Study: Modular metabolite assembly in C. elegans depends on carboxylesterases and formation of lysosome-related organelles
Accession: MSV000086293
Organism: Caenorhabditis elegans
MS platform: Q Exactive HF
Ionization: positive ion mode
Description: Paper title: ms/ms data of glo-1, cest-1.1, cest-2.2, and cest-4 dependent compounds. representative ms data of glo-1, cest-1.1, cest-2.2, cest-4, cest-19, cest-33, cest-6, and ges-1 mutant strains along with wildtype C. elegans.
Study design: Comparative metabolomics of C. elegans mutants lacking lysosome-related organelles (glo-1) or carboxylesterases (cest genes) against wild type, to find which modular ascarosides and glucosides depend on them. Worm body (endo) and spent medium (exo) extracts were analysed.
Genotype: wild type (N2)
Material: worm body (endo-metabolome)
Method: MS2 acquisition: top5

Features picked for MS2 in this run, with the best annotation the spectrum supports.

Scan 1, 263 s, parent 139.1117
53.039	6	C4H5+ loss of C5H10O
55.055	5	C4H7+ loss of C5H8O
56.943	25
69.071	9	C5H9+ loss of C4H6O
72.938	22
81.070	6	C6H9+ loss of C3H6O
83.050	16	C5H7O+ loss of C4H8
90.948	6
93.070	13	C7H9+ loss of C2H6O
95.050	100	C6H7O+ loss of C3H8
95.086	7	C7H11+ loss of C2H4O
97.065	12	C6H9O+ loss of C3H6
113.964	40
116.972	9
121.029	45
121.102	10	C9H13+ loss of H2O
131.974	5
139.112	46	C9H15O+ (precursor)
-> The ion is C9H15O+.
Structure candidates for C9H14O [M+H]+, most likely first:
  CC(C)C1C=CC(=O)CC1, p=32%
  Isophorone, CC1=CC(=O)CC(C)(C)C1, p=9%
  CC1(C)C2CCC(=O)C1C2, p=7%
  none of these, p=52%

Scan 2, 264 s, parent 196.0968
91.055	4	C7H7+ benzyl/tropylium
119.049	13	C8H7O+ loss of C2H7NO2
136.076	100	C8H10NO+ tyrosine immonium
137.060	45	C8H9O2+ loss of C2H5NO
147.044	12	C9H7O2+ loss of CH7NO
179.070	27	C10H11O3+ loss of NH3
196.097	3	C10H14NO3+ (precursor)
-> Level 2: Tyrosine methyl ester | C10H13NO3 | [M+H]+ | C(c1ccc(O)cc1)C(N)C(=O)OC. Belongs to Organic acids and derivatives / Carboxylic acids and derivatives.

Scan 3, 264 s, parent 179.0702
91.055	2
119.049	18	C8H7O+ loss of C2H4O2
137.060	100	C8H9O2+ loss of C2H2O
147.044	14	C9H7O2+ loss of CH4O
151.075	4
179.070	2	C10H11O3+ (precursor)
-> The ion is C10H11O3+.

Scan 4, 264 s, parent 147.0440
91.055	16	C7H7+ loss of C2O2
103.055	4	C8H7+ loss of CO2
119.049	100	C8H7O+ loss of CO
128.951	2
147.044	29	C9H7O2+ (precursor)
-> The ion is C9H7O2+.

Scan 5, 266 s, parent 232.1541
60.082	11	C3H10N+
85.029	100	C4H5O2+
144.102	2
173.081	23	C8H13O4+ loss of C3H9N
232.154	32	C11H22NO4+ (precursor)
-> The ion is C11H22NO4+. Class: Fatty Acyls.

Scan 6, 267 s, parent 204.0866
60.045	4	C2H6NO+
61.029	5	C2H5O2+
84.045	38	C4H6NO+
96.045	9	C5H6NO+
98.061	10	C5H8NO+
104.139	2
109.029	3	C6H5O2+ loss of C2H9NO3
126.055	89	C6H8NO2+ loss of C2H6O3
127.039	3	C6H7O3+ loss of C2H7NO2
138.055	100	C7H8NO2+ loss of CH6O3
144.066	40	C6H10NO3+ loss of C2H4O2
159.092	3
168.066	13	C8H10NO3+ loss of 2 H2O
186.077	8	C8H12NO4+ loss of H2O
201.829	3
204.085	5	C8H14NO5+ (precursor)
-> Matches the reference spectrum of N-acetylglucosamine. Formula C8H15NO6, ion [M+H-H2O]+, structure C(O)C1OC(O)C(NC(C)=O)C(O)C1O. Class: Organic oxygen compounds > Organooxygen compounds.

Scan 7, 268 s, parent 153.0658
59.050	3
69.070	4
70.942	2
93.070	4
95.086	4
97.065	13	C6H9O+ loss of CN2O
107.086	5
109.076	100	C6H9N2+ loss of CO2
109.102	7
111.969	6
125.071	19	C6H9N2O+ loss of CO
135.117	7
153.065	58	C7H9N2O2+ (precursor)
-> Ion C7H9N2O2+, likely [M+H]+ of C7H8N2O2; structure open.

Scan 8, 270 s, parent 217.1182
72.081	19	C4H10N+
98.060	13	C5H8NO+
104.034	3
114.092	12	C6H12NO+
115.087	12	C5H11N2O+
116.035	10	C4H6NO3+
145.965	2
157.097	21	C7H13N2O2+ loss of C2H4O2
158.081	75	C7H12NO3+ loss of C2H5NO
175.108	100	C7H15N2O3+ loss of C2H2O
186.083	3
217.119	7	C9H17N2O4+ (precursor)
-> Ion C9H17N2O4+, likely [M+H]+ of C9H16N2O4; structure open. Class: Carboxylic acids and derivatives.
